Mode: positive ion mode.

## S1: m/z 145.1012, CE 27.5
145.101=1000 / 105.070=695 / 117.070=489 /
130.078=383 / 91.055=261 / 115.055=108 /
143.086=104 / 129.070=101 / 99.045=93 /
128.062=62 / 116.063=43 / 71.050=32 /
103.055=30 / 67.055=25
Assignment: Ion formula C11H13+; adduct and structure open. (p = 0.99).
Fragment ions: 91.055 C7H7+ loss of C4H6 | 103.055 C8H7+ loss of C3H6 | 105.070 C8H9+ loss of C3H4 | 115.055 C9H7+ loss of C2H6 | 117.070 C9H9+ loss of C2H4 | 129.070 C10H9+ loss of CH4 | 130.078 C10H10+• | 145.101 precursor

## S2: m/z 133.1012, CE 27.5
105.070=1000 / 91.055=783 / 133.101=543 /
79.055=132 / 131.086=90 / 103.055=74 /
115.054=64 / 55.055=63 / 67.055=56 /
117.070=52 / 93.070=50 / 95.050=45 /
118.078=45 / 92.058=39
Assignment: Ion formula C10H13+; adduct and structure open. Class: Benzene and substituted derivatives. (p = 1.00).
Fragment ions: 55.055 C4H7+ loss of C6H6 | 67.055 C5H7+ loss of C5H6 | 79.055 C6H7+ loss of C4H6 | 91.055 C7H7+ loss of C3H6 | 93.070 C7H9+ loss of C3H4 | 103.055 C8H7+ loss of C2H6 | 105.070 C8H9+ loss of C2H4 | 117.070 C9H9+ loss of CH4 | 133.101 precursor

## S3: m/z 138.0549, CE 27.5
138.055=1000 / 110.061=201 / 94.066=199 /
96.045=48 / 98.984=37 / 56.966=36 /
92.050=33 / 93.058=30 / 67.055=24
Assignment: Ion formula C7H8NO2+; adduct and structure open. Class: Pyridines and derivatives. (p = 1.00).
Fragment ions: 67.055 C5H7+ loss of C2HNO2 | 92.050 C6H6N+ loss of CH2O2 | 93.058 C6H7N+• | 94.066 C6H8N+ loss of CO2 | 96.045 C5H6NO+ loss of C2H2O | 110.061 C6H8NO+ loss of CO | 138.055 precursor

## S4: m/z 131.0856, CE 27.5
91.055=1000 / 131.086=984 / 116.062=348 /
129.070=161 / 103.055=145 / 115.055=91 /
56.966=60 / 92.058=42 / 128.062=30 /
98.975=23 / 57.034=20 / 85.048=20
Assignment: Ion formula C10H11+; adduct and structure open. Class: Benzene and substituted derivatives. (p = 1.00).
Fragment ions: 91.055 C7H7+ loss of C3H4 | 103.055 C8H7+ loss of C2H4 | 115.055 C9H7+ loss of CH4 | 116.062 C9H8+• | 131.086 precursor

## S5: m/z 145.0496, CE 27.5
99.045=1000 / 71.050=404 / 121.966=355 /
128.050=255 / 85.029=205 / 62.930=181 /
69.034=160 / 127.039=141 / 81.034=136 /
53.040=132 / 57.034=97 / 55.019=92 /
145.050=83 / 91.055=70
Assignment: Ion formula C6H9O4+; adduct and structure open. (p = 1.00).
Fragment ions: 53.040 C4H5+ loss of C2H4O4 | 55.019 C3H3O+ loss of C3H6O3 | 57.034 C3H5O+ loss of C3H4O3 | 69.034 C4H5O+ loss of C2H4O3 | 71.050 C4H7O+ loss of C2H2O3 | 81.034 C5H5O+ loss of CH2O2 + H2O | 85.029 C4H5O2+ loss of C2H4O2 | 99.045 C5H7O2+ loss of CH2O2 | 127.039 C6H7O3+ loss of H2O | 145.050 precursor

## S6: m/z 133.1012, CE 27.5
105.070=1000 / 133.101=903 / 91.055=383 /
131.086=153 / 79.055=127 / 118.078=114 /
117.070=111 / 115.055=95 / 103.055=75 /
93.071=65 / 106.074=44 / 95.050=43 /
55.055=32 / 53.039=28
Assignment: Ion formula C10H13+; adduct and structure open. Class: Benzene and substituted derivatives. (p = 1.00).
Fragment ions: 79.055 C6H7+ loss of C4H6 | 91.055 C7H7+ loss of C3H6 | 93.071 C7H9+ loss of C3H4 | 103.055 C8H7+ loss of C2H6 | 105.070 C8H9+ loss of C2H4 | 117.070 C9H9+ loss of CH4 | 118.078 C9H10+• | 133.101 precursor

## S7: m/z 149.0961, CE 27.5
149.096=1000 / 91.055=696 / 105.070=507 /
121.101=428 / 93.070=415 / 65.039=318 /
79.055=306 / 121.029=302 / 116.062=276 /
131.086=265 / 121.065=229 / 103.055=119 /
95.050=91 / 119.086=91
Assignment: Ion formula C10H13O+; adduct and structure open. (p = 1.00).
Fragment ions: 65.039 C5H5+ loss of C5H8O | 79.055 C6H7+ loss of C4H6O | 91.055 C7H7+ loss of C3H6O | 93.070 C7H9+ loss of C3H4O | 95.050 C6H7O+ loss of C4H6 | 103.055 C8H7+ loss of C2H6O | 105.070 C8H9+ loss of C2H4O | 116.062 C9H8+• | 119.086 C9H11+ loss of CH2O | 121.065 C8H9O+ loss of C2H4 | 121.101 C9H13+ loss of CO | 131.086 C10H11+ loss of H2O | 149.096 precursor

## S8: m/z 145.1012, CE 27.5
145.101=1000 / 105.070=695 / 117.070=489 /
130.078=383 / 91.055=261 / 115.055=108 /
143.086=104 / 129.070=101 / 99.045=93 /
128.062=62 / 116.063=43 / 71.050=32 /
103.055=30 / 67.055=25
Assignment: Ion formula C11H13+; adduct and structure open. (p = 0.99).
Fragment ions: 91.055 C7H7+ loss of C4H6 | 103.055 C8H7+ loss of C3H6 | 105.070 C8H9+ loss of C3H4 | 115.055 C9H7+ loss of C2H6 | 117.070 C9H9+ loss of C2H4 | 129.070 C10H9+ loss of CH4 | 130.078 C10H10+• | 145.101 precursor

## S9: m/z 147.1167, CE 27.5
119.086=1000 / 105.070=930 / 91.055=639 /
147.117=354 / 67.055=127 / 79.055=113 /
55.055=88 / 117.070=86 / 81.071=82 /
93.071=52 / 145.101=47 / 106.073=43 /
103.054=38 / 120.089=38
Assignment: Ion formula C11H15+; adduct and structure open. (p = 1.00).
Fragment ions: 55.055 C4H7+ loss of C7H8 | 67.055 C5H7+ loss of C6H8 | 79.055 C6H7+ loss of C5H8 | 81.071 C6H9+ loss of C5H6 | 91.055 C7H7+ loss of C4H8 | 93.071 C7H9+ loss of C4H6 | 105.070 C8H9+ loss of C3H6 | 117.070 C9H9+ loss of C2H6 | 119.086 C9H11+ loss of C2H4 | 147.117 precursor

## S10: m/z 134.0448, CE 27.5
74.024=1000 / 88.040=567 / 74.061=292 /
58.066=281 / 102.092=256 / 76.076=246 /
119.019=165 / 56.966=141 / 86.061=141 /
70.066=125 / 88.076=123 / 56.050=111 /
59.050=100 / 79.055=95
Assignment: C4H7NO4, seen as [M+H]+; assigned to Aspartic acid, NC(CC(=O)O)C(=O)O. (p = 0.95).
Ranked candidates for C4H7NO4 [M+H]+: Aspartic acid, NC(CC(=O)O)C(=O)O: 0.95 | other: 0.05
Fragment ions: 56.050 C3H6N+ loss of CH2O4 | 59.050 C3H7O+ loss of CHNO3 | 74.024 C2H4NO2+ loss of C2H4O2 | 88.040 C3H6NO2+ loss of CH2O2

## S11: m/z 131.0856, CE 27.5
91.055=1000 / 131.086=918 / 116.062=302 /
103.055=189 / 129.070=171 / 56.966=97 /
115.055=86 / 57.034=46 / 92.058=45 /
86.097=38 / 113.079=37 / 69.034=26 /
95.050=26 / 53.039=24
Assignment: Ion formula C10H11+; adduct and structure open. Class: Benzene and substituted derivatives. (p = 1.00).
Fragment ions: 91.055 C7H7+ loss of C3H4 | 103.055 C8H7+ loss of C2H4 | 115.055 C9H7+ loss of CH4 | 116.062 C9H8+• | 131.086 precursor

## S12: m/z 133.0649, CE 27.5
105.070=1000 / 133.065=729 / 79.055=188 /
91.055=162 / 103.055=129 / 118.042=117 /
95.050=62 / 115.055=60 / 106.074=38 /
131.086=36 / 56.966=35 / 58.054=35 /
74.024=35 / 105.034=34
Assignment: Ion C9H9O+, likely [M+H]+ of C9H8O; structure open. (p = 0.72).
Ranked candidates for C9H8O [M+H]+: 6-methyl-1-benzofuran, Cc1ccc2ccoc2c1: 0.04 | 4-Methylbenzofuran, Cc1cccc2occc12: 0.03 | 5-methyl-1-benzofuran, Cc1ccc2occc2c1: 0.03 | other: 0.90
Fragment ions: 79.055 C6H7+ loss of C3H2O | 91.055 C7H7+ loss of C2H2O | 95.050 C6H7O+ loss of C3H2 | 103.055 C8H7+ loss of CH2O | 105.070 C8H9+ loss of CO | 115.055 C9H7+ loss of H2O | 118.042 C8H6O+• | 133.065 precursor

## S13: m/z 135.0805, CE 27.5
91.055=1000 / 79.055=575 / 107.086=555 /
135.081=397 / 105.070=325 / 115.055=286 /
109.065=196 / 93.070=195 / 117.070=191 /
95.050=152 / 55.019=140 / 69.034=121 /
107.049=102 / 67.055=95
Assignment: Ion formula C9H11O+; adduct and structure open. (p = 1.00).
Fragment ions: 55.019 C3H3O+ loss of C6H8 | 67.055 C5H7+ loss of C4H4O | 69.034 C4H5O+ loss of C5H6 | 79.055 C6H7+ loss of C3H4O | 91.055 C7H7+ loss of C2H4O | 93.070 C7H9+ loss of C2H2O | 95.050 C6H7O+ loss of C3H4 | 105.070 C8H9+ loss of CH2O | 107.049 C7H7O+ loss of C2H4 | 107.086 C8H11+ loss of CO | 109.065 C7H9O+ loss of C2H2 | 117.070 C9H9+ loss of H2O | 135.081 precursor

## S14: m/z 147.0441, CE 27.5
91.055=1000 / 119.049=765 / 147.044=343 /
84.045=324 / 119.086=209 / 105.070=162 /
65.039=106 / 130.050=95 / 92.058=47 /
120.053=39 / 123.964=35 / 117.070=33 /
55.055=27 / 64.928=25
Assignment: Ion formula C9H7O2+; adduct and structure open. (p = 1.00).
Fragment ions: 65.039 C5H5+ loss of C4H2O2 | 91.055 C7H7+ loss of C2O2 | 119.049 C8H7O+ loss of CO | 147.044 precursor

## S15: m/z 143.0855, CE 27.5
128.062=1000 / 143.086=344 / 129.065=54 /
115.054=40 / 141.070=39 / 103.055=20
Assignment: Ion formula C11H11+; adduct and structure open. (p = 1.00).
Fragment ions: 115.054 C9H7+ loss of C2H4 | 128.062 C10H8+• | 143.086 precursor

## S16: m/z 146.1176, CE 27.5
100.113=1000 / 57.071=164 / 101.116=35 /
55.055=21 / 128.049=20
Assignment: Ion formula C7H16NO2+; adduct and structure open. Class: Carboxylic acids and derivatives. (p = 1.00).
Fragment ions: 57.071 C4H9+ loss of C3H7NO2 | 100.113 C6H14N+ loss of CH2O2

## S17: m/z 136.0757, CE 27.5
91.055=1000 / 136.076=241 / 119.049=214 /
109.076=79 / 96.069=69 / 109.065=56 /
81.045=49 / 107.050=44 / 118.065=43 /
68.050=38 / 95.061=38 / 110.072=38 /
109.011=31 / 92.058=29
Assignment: Ion formula C8H10NO+; adduct and structure open. Class: Phenols. (p = 1.00).
Fragment ions: 91.055 C7H7+ loss of CH3NO | 107.050 C7H7O+ loss of CH3N | 109.065 C7H9O+ loss of HCN | 118.065 C8H8N+ loss of H2O | 119.049 C8H7O+ loss of NH3 | 136.076 precursor

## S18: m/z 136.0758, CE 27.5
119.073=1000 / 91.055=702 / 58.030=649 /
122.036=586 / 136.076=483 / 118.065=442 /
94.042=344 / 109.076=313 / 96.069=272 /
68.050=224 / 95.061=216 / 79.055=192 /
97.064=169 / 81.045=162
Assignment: Ion formula C8H10NO+; adduct and structure open. (p = 1.00).
Fragment ions: 58.030 C2H4NO+ loss of C6H6 | 68.050 C4H6N+ loss of C4H4O | 79.055 C6H7+ loss of C2H3NO | 91.055 C7H7+ loss of CH3NO | 94.042 C6H6O+• | 118.065 C8H8N+ loss of H2O | 119.073 C8H9N+• | 136.076 precursor

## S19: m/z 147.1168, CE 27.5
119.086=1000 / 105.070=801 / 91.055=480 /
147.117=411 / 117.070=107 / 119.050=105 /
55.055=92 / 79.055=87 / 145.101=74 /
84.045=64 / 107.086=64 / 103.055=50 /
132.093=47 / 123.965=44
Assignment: Ion formula C11H15+; adduct and structure open. (p = 1.00).
Fragment ions: 55.055 C4H7+ loss of C7H8 | 79.055 C6H7+ loss of C5H8 | 91.055 C7H7+ loss of C4H8 | 103.055 C8H7+ loss of C3H8 | 105.070 C8H9+ loss of C3H6 | 107.086 C8H11+ loss of C3H4 | 117.070 C9H9+ loss of C2H6 | 119.086 C9H11+ loss of C2H4 | 147.117 precursor

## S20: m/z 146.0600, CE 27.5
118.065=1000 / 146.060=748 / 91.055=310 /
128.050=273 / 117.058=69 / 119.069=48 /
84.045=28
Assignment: Ion formula C9H8NO+; adduct and structure open. (p = 1.00).
Fragment ions: 91.055 C7H7+ loss of C2HNO | 118.065 C8H8N+ loss of CO | 128.050 C9H6N+ loss of H2O | 146.060 precursor

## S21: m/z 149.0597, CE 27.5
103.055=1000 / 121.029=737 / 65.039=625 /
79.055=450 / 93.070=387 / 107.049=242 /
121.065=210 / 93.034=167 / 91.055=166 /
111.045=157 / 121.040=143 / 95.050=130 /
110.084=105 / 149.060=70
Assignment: Ion formula C9H9O2+; adduct and structure open. (p = 1.00).
Fragment ions: 65.039 C5H5+ loss of C4H4O2 | 79.055 C6H7+ loss of C3H2O2 | 91.055 C7H7+ loss of C2H2O2 | 93.034 C6H5O+ loss of C3H4O | 93.070 C7H9+ loss of C2O2 | 95.050 C6H7O+ loss of C3H2O | 103.055 C8H7+ loss of CH2O2 | 107.049 C7H7O+ loss of C2H2O | 111.045 C6H7O2+ loss of C3H2 | 121.029 C7H5O2+ loss of C2H4 | 121.065 C8H9O+ loss of CO | 149.060 precursor

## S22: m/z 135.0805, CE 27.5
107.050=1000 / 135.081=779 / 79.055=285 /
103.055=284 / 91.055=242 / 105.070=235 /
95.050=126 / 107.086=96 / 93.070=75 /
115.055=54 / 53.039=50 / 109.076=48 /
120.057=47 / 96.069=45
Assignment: Ion formula C9H11O+; adduct and structure open. (p = 1.00).
Ranked candidates for C9H10O [M+H]+: 2-Vinylanisole, C=Cc1ccccc1OC: 0.18 | 4-Vinylanisole, C=Cc1ccc(OC)cc1: 0.08 | other: 0.74
Fragment ions: 53.039 C4H5+ loss of C5H6O | 79.055 C6H7+ loss of C3H4O | 91.055 C7H7+ loss of C2H4O | 93.070 C7H9+ loss of C2H2O | 95.050 C6H7O+ loss of C3H4 | 103.055 C8H7+ loss of CH4O | 105.070 C8H9+ loss of CH2O | 107.050 C7H7O+ loss of C2H4 | 107.086 C8H11+ loss of CO | 135.081 precursor

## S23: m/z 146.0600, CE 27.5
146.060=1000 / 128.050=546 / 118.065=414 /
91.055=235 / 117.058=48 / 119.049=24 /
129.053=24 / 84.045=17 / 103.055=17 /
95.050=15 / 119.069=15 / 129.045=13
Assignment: Ion formula C9H8NO+; adduct and structure open. (p = 1.00).
Fragment ions: 91.055 C7H7+ loss of C2HNO | 118.065 C8H8N+ loss of CO | 119.049 C8H7O+ loss of HCN | 128.050 C9H6N+ loss of H2O | 146.060 precursor

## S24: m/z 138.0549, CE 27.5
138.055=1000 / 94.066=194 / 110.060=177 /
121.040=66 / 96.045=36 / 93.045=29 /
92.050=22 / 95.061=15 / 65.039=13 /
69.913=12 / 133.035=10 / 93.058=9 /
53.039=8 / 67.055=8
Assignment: Ion formula C7H8NO2+; adduct and structure open. Class: Pyridines and derivatives. (p = 1.00).
Fragment ions: 53.039 C4H5+ loss of C3H3NO2 | 65.039 C5H5+ loss of C2H3NO2 | 67.055 C5H7+ loss of C2HNO2 | 92.050 C6H6N+ loss of CH2O2 | 94.066 C6H8N+ loss of CO2 | 96.045 C5H6NO+ loss of C2H2O | 110.060 C6H8NO+ loss of CO | 138.055 precursor

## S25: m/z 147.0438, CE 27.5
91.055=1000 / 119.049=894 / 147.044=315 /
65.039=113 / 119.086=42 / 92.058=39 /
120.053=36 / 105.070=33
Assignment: Ion formula C9H7O2+; adduct and structure open. (p = 1.00).
Fragment ions: 65.039 C5H5+ loss of C4H2O2 | 91.055 C7H7+ loss of C2O2 | 119.049 C8H7O+ loss of CO | 147.044 precursor

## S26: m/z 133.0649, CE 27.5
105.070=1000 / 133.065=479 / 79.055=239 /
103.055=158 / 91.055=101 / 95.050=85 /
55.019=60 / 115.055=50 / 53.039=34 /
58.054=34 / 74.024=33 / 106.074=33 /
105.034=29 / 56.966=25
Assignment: Ion formula C9H9O+; adduct and structure open. (p = 1.00).
Fragment ions: 55.019 C3H3O+ loss of C6H6 | 79.055 C6H7+ loss of C3H2O | 91.055 C7H7+ loss of C2H2O | 95.050 C6H7O+ loss of C3H2 | 103.055 C8H7+ loss of CH2O | 105.070 C8H9+ loss of CO | 115.055 C9H7+ loss of H2O | 133.065 precursor

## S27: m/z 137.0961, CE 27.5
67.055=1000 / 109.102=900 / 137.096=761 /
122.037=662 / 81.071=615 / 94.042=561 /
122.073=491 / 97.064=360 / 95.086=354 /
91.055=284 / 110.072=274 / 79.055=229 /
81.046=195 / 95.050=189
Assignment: Ion C9H13O+, likely [M+H]+ of C9H12O; structure open. (p = 0.93).
Ranked candidates for C9H12O [M+H]+: Mesitol, Cc1cc(C)c(O)c(C)c1: 0.40 | 2,4,4-trimethylcyclohexa-2,5-dien-1-one, CC1=CC(C)(C)C=CC1=O: 0.20 | 2,3,6-Trimethylphenol, Cc1ccc(C)c(O)c1C: 0.06 | 3,4,5-trimethylphenol, Cc1cc(O)cc(C)c1C: 0.05 | 2,3,5-trimethylphenol, Cc1cc(C)c(C)c(O)c1: 0.04 | other: 0.25
Fragment ions: 67.055 C5H7+ loss of C4H6O | 79.055 C6H7+ loss of C3H6O | 81.071 C6H9+ loss of C3H4O | 91.055 C7H7+ loss of C2H6O | 94.042 C6H6O+• | 95.050 C6H7O+ loss of C3H6 | 95.086 C7H11+ loss of C2H2O | 109.102 C8H13+ loss of CO | 122.073 C8H10O+• | 137.096 precursor

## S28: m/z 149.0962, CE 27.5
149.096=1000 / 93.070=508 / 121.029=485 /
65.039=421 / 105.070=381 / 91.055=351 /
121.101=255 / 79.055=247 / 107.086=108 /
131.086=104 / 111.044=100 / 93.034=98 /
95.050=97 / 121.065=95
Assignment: Ion formula C10H13O+; adduct and structure open. (p = 1.00).
Fragment ions: 65.039 C5H5+ loss of C5H8O | 79.055 C6H7+ loss of C4H6O | 91.055 C7H7+ loss of C3H6O | 93.034 C6H5O+ loss of C4H8 | 93.070 C7H9+ loss of C3H4O | 95.050 C6H7O+ loss of C4H6 | 105.070 C8H9+ loss of C2H4O | 107.086 C8H11+ loss of C2H2O | 121.065 C8H9O+ loss of C2H4 | 121.101 C9H13+ loss of CO | 131.086 C10H11+ loss of H2O | 149.096 precursor

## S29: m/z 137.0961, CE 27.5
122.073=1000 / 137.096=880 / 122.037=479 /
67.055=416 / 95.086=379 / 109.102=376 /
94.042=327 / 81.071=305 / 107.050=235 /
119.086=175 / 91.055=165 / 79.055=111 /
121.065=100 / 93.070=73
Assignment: Ion C9H13O+, likely [M+H]+ of C9H12O; structure open. (p = 0.97).
Ranked candidates for C9H12O [M+H]+: Mesitol, Cc1cc(C)c(O)c(C)c1: 0.40 | 2,4,4-trimethylcyclohexa-2,5-dien-1-one, CC1=CC(C)(C)C=CC1=O: 0.20 | 2,3,6-Trimethylphenol, Cc1ccc(C)c(O)c1C: 0.06 | 3,4,5-trimethylphenol, Cc1cc(O)cc(C)c1C: 0.05 | 2,3,5-trimethylphenol, Cc1cc(C)c(C)c(O)c1: 0.04 | other: 0.25
Fragment ions: 67.055 C5H7+ loss of C4H6O | 79.055 C6H7+ loss of C3H6O | 81.071 C6H9+ loss of C3H4O | 91.055 C7H7+ loss of C2H6O | 93.070 C7H9+ loss of C2H4O | 94.042 C6H6O+• | 95.086 C7H11+ loss of C2H2O | 107.050 C7H7O+ loss of C2H6 | 109.102 C8H13+ loss of CO | 119.086 C9H11+ loss of H2O | 121.065 C8H9O+ loss of CH4 | 122.073 C8H10O+• | 137.096 precursor

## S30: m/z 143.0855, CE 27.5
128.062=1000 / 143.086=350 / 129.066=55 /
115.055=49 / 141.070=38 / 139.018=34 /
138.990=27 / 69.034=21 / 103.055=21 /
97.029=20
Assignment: Ion formula C11H11+; adduct and structure open. (p = 1.00).
Fragment ions: 115.055 C9H7+ loss of C2H4 | 128.062 C10H8+• | 143.086 precursor

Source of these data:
Species named by the depositors: Taraxacum mongolicum
Instrument: Q Exactive
Study: Reference metabolome of Taraxacum mongolicum, several tissues, redundant spectra removed
